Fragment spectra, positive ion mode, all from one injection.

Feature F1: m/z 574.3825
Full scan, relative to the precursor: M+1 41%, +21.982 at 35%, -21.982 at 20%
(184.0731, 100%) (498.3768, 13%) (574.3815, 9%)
Likely formula C30H56NO7P ([M+H]+, ion C30H57NO7P+). Class: Glycerophospholipids. Confidence 0.96. Elutes at 161 s.
Peak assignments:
- m/z 184.0731 C5H15NO4P+
- m/z 498.3768 C28H53NO4P+

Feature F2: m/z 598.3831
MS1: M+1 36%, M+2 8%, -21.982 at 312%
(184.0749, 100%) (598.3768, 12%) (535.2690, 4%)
Ion formula C30H58NNaO7P+; adduct and structure open. This ion alone may not settle the call. Confidence 0.98. Elutes at 163 s.

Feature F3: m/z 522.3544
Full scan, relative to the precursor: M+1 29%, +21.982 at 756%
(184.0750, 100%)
Ion formula C26H53NO7P+; adduct and structure open. Confidence 1.00. Elutes at 166 s.
Peak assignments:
- m/z 184.0750 C5H15NO4P+

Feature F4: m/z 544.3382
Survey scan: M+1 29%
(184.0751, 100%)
Ion formula C26H52NNaO7P+; adduct and structure open. This ion alone may not settle the call. Confidence 0.94. Elutes at 164 s.

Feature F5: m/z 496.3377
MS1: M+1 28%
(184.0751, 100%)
Ion formula C24H51NO7P+; adduct and structure open. Confidence 1.00. Elutes at 167 s.
Peak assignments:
- m/z 184.0751 C5H15NO4P+

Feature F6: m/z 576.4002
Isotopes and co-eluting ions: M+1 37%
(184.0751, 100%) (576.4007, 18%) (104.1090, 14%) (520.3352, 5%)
Lipid: LPC 22:2 (C30H58NO7P, [M+H]+). Elutes at 168 s.
Peak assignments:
- m/z 104.1090 C5H14NO+
- m/z 184.0751 C5H15NO4P+
- m/z 576.4007 C30H59NO7P+ precursor

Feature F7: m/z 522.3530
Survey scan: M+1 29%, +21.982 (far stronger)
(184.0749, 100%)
Ion formula C26H53NO7P+; adduct and structure open. Class: Glycerophospholipids. Confidence 1.00. Elutes at 165 s.
Peak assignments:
- m/z 184.0749 C5H15NO4P+

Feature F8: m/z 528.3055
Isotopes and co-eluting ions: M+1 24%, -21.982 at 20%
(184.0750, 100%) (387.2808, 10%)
Ion formula C25H48NNaO7P+; adduct and structure open. This ion alone may not settle the call. Confidence 0.97. Elutes at 169 s.

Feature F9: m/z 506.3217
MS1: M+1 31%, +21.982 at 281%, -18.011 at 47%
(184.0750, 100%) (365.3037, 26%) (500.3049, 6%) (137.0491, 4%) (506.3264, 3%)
Ion formula C25H49NO7P+; adduct and structure open. Confidence 0.99. Elutes at 170 s.
Peak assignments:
- m/z 184.0750 C5H15NO4P+
- m/z 506.3264 C25H49NO7P+ precursor

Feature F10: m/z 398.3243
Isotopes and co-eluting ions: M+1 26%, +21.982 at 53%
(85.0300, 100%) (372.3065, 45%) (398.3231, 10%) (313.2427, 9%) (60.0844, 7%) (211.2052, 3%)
[M+H]+ of CAR 16:1, C23H43NO4 (rule-based lipid annotation). Elutes at 159 s.
Peak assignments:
- m/z 85.0300 C4H5O2+

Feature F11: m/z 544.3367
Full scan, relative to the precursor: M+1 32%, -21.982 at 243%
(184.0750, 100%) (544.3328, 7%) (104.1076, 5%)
Ion formula C26H52NNaO7P+; adduct and structure open. This ion alone may not settle the call. Confidence 0.98. Elutes at 169 s.
Peak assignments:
- m/z 104.1076 C5H14NO+

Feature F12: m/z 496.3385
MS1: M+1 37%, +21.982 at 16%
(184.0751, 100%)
Ion formula C24H51NO7P+; adduct and structure open. Class: Glycerophospholipids. Confidence 0.99. Elutes at 168 s.
Peak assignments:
- m/z 184.0751 C5H15NO4P+

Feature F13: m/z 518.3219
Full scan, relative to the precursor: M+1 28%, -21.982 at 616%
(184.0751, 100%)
Ion formula C24H50NNaO7P+; adduct and structure open. This ion alone may not settle the call. Confidence 0.98. Elutes at 168 s.

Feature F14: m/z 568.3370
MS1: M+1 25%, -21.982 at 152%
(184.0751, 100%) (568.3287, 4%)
Ion formula C28H52NNaO7P+; adduct and structure open. Class: Glycerophospholipids. This ion alone may not settle the call. Confidence 0.97. Elutes at 164 s.

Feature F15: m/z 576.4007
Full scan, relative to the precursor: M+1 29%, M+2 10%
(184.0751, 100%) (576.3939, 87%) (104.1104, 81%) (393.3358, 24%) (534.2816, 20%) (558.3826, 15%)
C30H58NO7P, seen as [M+H]+: LPC 22:2. The chain is known only by its carbons and double bonds. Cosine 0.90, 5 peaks. Elutes at 167 s.
Peak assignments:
- m/z 184.0751 C5H15NO4P+
- m/z 393.3358 C25H45O3+

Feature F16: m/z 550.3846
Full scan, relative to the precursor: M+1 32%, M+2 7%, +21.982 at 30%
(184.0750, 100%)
[M+H]+ of LPC 20:1, C28H56NO7P. Confidence 0.91. Elutes at 162 s.
Peak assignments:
- m/z 184.0750 C5H15NO4P+

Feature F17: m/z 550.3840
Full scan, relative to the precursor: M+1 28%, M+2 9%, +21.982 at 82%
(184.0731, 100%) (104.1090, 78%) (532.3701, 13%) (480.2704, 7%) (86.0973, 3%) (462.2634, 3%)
Fragments are those of a lysophosphatidylcholine. Mass fits LPC 20:1, C28H56NO7P, as [M+H]+. The chain is known only by its carbons and double bonds. Elutes at 169 s.
Peak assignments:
- m/z 104.1090 C5H14NO+
- m/z 184.0731 C5H15NO4P+

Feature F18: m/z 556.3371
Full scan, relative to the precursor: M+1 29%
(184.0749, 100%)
Ion formula C27H52NNaO7P+; adduct and structure open. This ion alone may not settle the call. Confidence 0.96. Elutes at 165 s.

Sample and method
Organism or sample type: Haliotis discus hannai
MS platform: ABI Sciex 5600 TripleTOF
Method: positive ion mode, HILIC
Acclimation: 30 °C for 62 days
Treatment: 31 °C acute heat for 3 hours
Material: hepatopancreas
Sample: chromatography: HILIC; Acquity UPLC BEH Amide (100 x 2.1mm, 1.7µm); heat exposure: group H exposure to 31°C for 3hours
Data set: Metabolomics Adaptation of Juvenile Pacific Abalone Haliotis discus hannai to Heat Stress
